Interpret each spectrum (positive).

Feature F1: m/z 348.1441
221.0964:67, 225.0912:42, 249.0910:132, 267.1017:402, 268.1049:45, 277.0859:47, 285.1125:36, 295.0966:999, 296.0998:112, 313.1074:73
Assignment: The ion is C18H22NO6+. tR 201 s.
Peaks: 313.1074 C18H17O5+ (H2O + NH3 lost); 295.0966 C18H15O4+ (2 H2O + NH3 lost); 277.0859 C18H13O3+ (H9NO3 lost); 267.1017 C17H15O3+ (CH7NO3 lost); 249.0910 C17H13O2+ (CH9NO4 lost); 225.0912 C15H13O2+; 221.0964 C16H13O+

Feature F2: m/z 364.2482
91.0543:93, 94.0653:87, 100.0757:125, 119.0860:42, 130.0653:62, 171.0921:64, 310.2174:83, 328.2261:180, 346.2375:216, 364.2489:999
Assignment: The ion is C21H34NO4+. tR 205 s.
Peaks: 364.2489 C21H34NO4+ (precursor); 346.2375 C21H32NO3+ (H2O lost); 310.2174 C21H28NO+ (3 H2O lost); 130.0653 C9H8N+; 119.0860 C9H11+; 100.0757 C5H10NO+; 94.0653 C6H8N+; 91.0543 C7H7+

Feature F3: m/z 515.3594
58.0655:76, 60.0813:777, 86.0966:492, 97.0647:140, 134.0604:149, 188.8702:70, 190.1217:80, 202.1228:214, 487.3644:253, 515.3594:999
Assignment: The ion is C29H47N4O4+. tR 237 s.
Peaks: 515.3594 C29H47N4O4+ (precursor); 487.3644 C28H47N4O3+ (CO lost); 202.1228 C13H16NO+; 190.1217 C10H14N4+•; 134.0604 C8H8NO+; 97.0647 C6H9O+; 86.0966 C5H12N+; 60.0813 C3H10N+; 58.0655 C3H8N+

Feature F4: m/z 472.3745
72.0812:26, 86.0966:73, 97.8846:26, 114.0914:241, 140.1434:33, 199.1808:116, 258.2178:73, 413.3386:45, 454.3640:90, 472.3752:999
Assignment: Likely formula C25H49N3O5 ([M+H]+, ion C25H50N3O5+). tR 220 s.
Peaks: 472.3752 C25H50N3O5+ (precursor); 454.3640 C25H48N3O4+ (H2O lost); 413.3386 C23H45N2O4+ (C2H5NO lost); 258.2178 C13H28N3O2+; 199.1808 C11H23N2O+; 140.1434 C9H18N+; 114.0914 C6H12NO+; 86.0966 C5H12N+; 72.0812 C4H10N+

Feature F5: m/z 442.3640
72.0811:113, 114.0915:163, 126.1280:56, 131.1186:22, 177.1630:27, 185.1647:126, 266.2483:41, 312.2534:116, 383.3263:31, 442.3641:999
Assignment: Likely formula C24H47N3O4 ([M+H]+, ion C24H48N3O4+). tR 239 s.
Structure candidates for C24H47N3O4 [M+H]+, most likely first: CC(=O)NCCCCNCCCCNC(=O)CCCCCCCCCCCCC(=O)O (in silico): 0.15; other: 0.85
Peaks: 442.3641 C24H48N3O4+ (precursor); 383.3263 C22H43N2O3+ (C2H5NO lost); 312.2534 C18H34NO3+; 266.2483 C17H32NO+; 185.1647 C10H21N2O+; 177.1630 C13H21+; 131.1186 C6H15N2O+; 126.1280 C8H16N+; 114.0915 C6H12NO+; 72.0811 C4H10N+

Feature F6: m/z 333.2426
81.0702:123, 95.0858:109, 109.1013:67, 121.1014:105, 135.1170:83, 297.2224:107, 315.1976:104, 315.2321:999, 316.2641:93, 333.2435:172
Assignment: The ion is C21H33O3+. Class: Prenol lipids. tR 242 s.
Structure candidates, most likely first: oxymetholone, CC12CC(=CO)C(=O)CC1CCC1C2CCC2(C)C1CCC2(C)O as [M+H]+: 0.30; 21-Hydroxypregnenolone, CC12CCC(O)CC1=CCC1C2CCC2(C)C(C(=O)CO)CCC12 as [M+H]+: 0.05; Alfaxalone, CC(=O)C1CCC2C3CCC4CC(O)CCC4(C)C3C(=O)CC12C as [M+H]+: 0.04; 11-deoxy-11-methylene Prostaglandin D2, C=C1CC(O)C(CC=CCCCC(=O)O)C1C=CC(O)CCCCC as [M+H-H2O]+: 0.04; other: 0.57
Peaks: 333.2435 C21H33O3+ (precursor); 315.2321 C21H31O2+ (H2O lost); 297.2224 C21H29O+ (2 H2O lost); 135.1170 C10H15+; 121.1014 C9H13+; 109.1013 C8H13+; 95.0858 C7H11+; 81.0702 C6H9+

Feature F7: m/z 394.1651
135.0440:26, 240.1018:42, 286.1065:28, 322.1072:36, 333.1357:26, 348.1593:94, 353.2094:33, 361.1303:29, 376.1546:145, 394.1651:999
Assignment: Likely formula C23H23NO5 ([M+H]+, ion C23H24NO5+). tR 238 s.
Structure candidates for C23H23NO5 [M+H]+, most likely first: COc1ccc(C2(O)c3ccc4[nH]c(C)c(OC)c(=O)c4c3C3CCC2O3)cc1: 0.22; COc1ccccc1C1(O)c2ccc3[nH]c(C)c(OC)c(=O)c3c2C2CCC1O2: 0.07; COc1cccc(C2(O)c3ccc4[nH]c(C)c(OC)c(=O)c4c3C3CCC2O3)c1: 0.05; other: 0.66
Peaks: 394.1651 C23H24NO5+ (precursor); 376.1546 C23H22NO4+ (H2O lost); 361.1303 C22H19NO4+•; 348.1593 C22H22NO3+ (CH2O2 lost); 333.1357 C21H19NO3+•; 322.1072 C19H16NO4+ (C4H8O lost); 240.1018 C15H14NO2+; 135.0440 C8H7O2+

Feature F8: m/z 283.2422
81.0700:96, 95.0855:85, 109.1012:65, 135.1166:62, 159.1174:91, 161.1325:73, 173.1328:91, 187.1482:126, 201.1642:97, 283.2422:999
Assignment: The ion is C21H31+. tR 257 s.
Structure candidates for C21H34O2 [M+H-2H2O]+, most likely first: C=CC1CCC2C3C(O)CC4CC(O)CCC4(C)C3CCC12C: 0.16; C=CC1CCC2C3CCC4CC(O)CCC4(C)C3CC(O)C12C: 0.09; other: 0.75
Peaks: 283.2422 C21H31+ (precursor); 201.1642 C15H21+ (C6H10 lost); 187.1482 C14H19+ (C7H12 lost); 173.1328 C13H17+; 161.1325 C12H17+; 159.1174 C12H15+; 135.1166 C10H15+; 109.1012 C8H13+; 95.0855 C7H11+; 81.0700 C6H9+

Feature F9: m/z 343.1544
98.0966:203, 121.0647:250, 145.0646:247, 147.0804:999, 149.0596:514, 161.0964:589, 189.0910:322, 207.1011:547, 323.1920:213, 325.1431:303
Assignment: The ion is C20H23O5+. tR 208 s.
Peaks: 325.1431 C20H21O4+ (H2O lost); 207.1011 C12H15O3+; 189.0910 C12H13O2+; 161.0964 C11H13O+; 149.0596 C9H9O2+; 147.0804 C10H11O+; 145.0646 C10H9O+; 121.0647 C8H9O+

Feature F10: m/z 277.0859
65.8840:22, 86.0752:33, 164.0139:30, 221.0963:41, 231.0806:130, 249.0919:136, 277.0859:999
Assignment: The ion is C18H13O3+. tR 204 s.
Peaks: 277.0859 C18H13O3+ (precursor); 249.0919 C17H13O2+ (CO lost); 231.0806 C17H11O+ (CH2O2 lost); 221.0963 C16H13O+ (C2O2 lost)

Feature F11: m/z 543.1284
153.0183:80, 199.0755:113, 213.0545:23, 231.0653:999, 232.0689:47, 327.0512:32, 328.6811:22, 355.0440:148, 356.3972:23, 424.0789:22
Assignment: Level 2: C30H22O10 | [M+H]+ | O=C1Oc2cc(O)cc(O)c2C(c2ccc(O)cc2)C1C1C(=O)Oc2cc(O)cc(O)c2C1c1ccc(O)cc1. tR 225 s.
Peaks: 355.0440 C18H11O8+; 231.0653 C13H11O4+; 199.0755 C13H11O2+; 153.0183 C7H5O4+

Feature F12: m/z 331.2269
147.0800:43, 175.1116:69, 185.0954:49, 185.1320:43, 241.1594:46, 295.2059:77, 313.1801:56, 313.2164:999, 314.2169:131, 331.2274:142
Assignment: Likely formula C21H30O3 ([M+H]+, ion C21H31O3+). tR 238 s.
Structure candidates for C21H30O3 [M+H]+, most likely first: 4beta,5beta-Epoxypregnane-3,20-dione, CC(=O)C1CCC2C3CCC45OC4C(=O)CCC5(C)C3CCC12C: 0.13; 7-Ketopregnenolone, CC(=O)C1CCC2C3C(=O)C=C4CC(O)CCC4(C)C3CCC12C: 0.07; CC(=O)C1CCC2C3CC(=O)C4CC(=O)CCC4(C)C3CCC12C: 0.07; C=CC1CCC2C3=CC(=O)C4CC(O)C(O)CC4(C)C3CCC12C (in silico): 0.06; other: 0.67
Peaks: 331.2274 C21H31O3+ (precursor); 313.2164 C21H29O2+ (H2O lost); 295.2059 C21H27O+ (2 H2O lost); 241.1594 C17H21O+ (C4H10O2 lost); 185.1320 C14H17+; 185.0954 C13H13O+; 175.1116 C12H15O+; 147.0800 C10H11O+

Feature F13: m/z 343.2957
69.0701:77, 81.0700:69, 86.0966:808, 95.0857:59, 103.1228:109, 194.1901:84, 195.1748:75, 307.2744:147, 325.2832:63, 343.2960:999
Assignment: The ion is C19H39N2O3+. tR 241 s.
Peaks: 343.2960 C19H39N2O3+ (precursor); 307.2744 C19H35N2O+ (2 H2O lost); 195.1748 C13H23O+; 194.1901 C13H24N+; 103.1228 C5H15N2+; 95.0857 C7H11+; 86.0966 C5H12N+; 81.0700 C6H9+; 69.0701 C5H9+

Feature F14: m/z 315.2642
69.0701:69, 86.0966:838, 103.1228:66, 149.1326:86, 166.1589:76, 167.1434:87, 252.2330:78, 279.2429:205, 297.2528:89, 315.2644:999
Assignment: Likely formula C17H34N2O3 ([M+H]+, ion C17H35N2O3+). Class: Fatty Acyls. tR 205 s.
Structure candidates for C17H34N2O3 [M+H]+, most likely first: NCCCCCNC(=O)CCCCCCCCCCC(=O)O (in silico): 0.13; other: 0.87
Peaks: 315.2644 C17H35N2O3+ (precursor); 297.2528 C17H33N2O2+ (H2O lost); 279.2429 C17H31N2O+ (2 H2O lost); 252.2330 C16H30NO+ (CH5NO2 lost); 167.1434 C11H19O+; 166.1589 C11H20N+; 149.1326 C11H17+; 103.1228 C5H15N2+; 86.0966 C5H12N+; 69.0701 C5H9+

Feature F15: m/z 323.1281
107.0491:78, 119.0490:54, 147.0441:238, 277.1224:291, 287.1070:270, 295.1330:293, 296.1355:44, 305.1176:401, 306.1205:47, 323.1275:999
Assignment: The ion is C20H19O4+. tR 229 s.
Peaks: 323.1275 C20H19O4+ (precursor); 305.1176 C20H17O3+ (H2O lost); 295.1330 C19H19O3+ (CO lost); 287.1070 C20H15O2+ (2 H2O lost); 277.1224 C19H17O2+ (CH2O2 lost); 147.0441 C9H7O2+; 119.0490 C8H7O+; 107.0491 C7H7O+

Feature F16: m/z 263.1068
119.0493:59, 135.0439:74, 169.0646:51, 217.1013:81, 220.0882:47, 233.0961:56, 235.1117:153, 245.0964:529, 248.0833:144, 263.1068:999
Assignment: The ion is C18H15O2+. tR 251 s.
Peaks: 263.1068 C18H15O2+ (precursor); 248.0833 C17H12O2+•; 245.0964 C18H13O+ (H2O lost); 235.1117 C17H15O+ (CO lost); 233.0961 C17H13O+ (CH2O lost); 217.1013 C17H13+ (CH2O2 lost); 169.0646 C12H9O+ (C6H6O lost); 135.0439 C8H7O2+; 119.0493 C8H7O+

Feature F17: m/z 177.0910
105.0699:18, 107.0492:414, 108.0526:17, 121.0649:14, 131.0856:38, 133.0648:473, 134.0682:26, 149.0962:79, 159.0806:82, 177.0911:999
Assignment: The ion is C11H13O2+. tR 215 s.
Structure candidates for C11H14O3 [M+H-H2O]+, most likely first: 5-(4-hydroxyphenyl) valeric acid, O=C(O)CCCCc1ccc(O)cc1: 0.13; 5-(3-hydroxyphenyl)pentanoic Acid, O=C(O)CCCCc1cccc(O)c1: 0.12; other: 0.75
Peaks: 177.0911 C11H13O2+ (precursor); 159.0806 C11H11O+ (H2O lost); 149.0962 C10H13O+ (CO lost); 133.0648 C9H9O+ (C2H4O lost); 131.0856 C10H11+ (CH2O2 lost); 107.0492 C7H7O+ (C4H6O lost)

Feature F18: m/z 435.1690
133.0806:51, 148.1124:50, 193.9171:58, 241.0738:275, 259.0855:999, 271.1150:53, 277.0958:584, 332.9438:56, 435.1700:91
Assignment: No annotation. tR 218 s.

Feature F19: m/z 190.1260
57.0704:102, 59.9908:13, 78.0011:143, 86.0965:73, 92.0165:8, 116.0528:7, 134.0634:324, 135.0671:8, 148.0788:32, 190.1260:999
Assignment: Likely formula C9H19NOS ([M+H]+, ion C9H20NOS+). tR 240 s.
Peaks: 190.1260 C9H20NOS+ (precursor); 148.0788 C6H14NOS+ (C3H6 lost); 134.0634 C5H12NOS+ (C4H8 lost); 86.0965 C5H12N+; 78.0011 CH4NOS+; 59.9908 CH2NS+; 57.0704 C4H9+

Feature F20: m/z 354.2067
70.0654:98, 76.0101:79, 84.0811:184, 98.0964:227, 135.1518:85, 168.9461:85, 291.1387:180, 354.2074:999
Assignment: The ion is C22H28NO3+. tR 234 s.
Peaks: 354.2074 C22H28NO3+ (precursor); 291.1387 C20H19O2+ (C2H9NO lost); 98.0964 C6H12N+; 84.0811 C5H10N+; 70.0654 C4H8N+

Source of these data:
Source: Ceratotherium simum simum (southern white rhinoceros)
Acquired on: Q Exactive
Study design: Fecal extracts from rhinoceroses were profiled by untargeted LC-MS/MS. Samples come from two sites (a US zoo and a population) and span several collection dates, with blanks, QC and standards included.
Sample: material: feces; method: C18 reverse phase, positive ESI, Q Exactive; extract: methanol-water (1:1); health: healthy; sex: male
Title: SD Zoo - Rhino fecal samples 2019
Keywords: Rhino, fecal
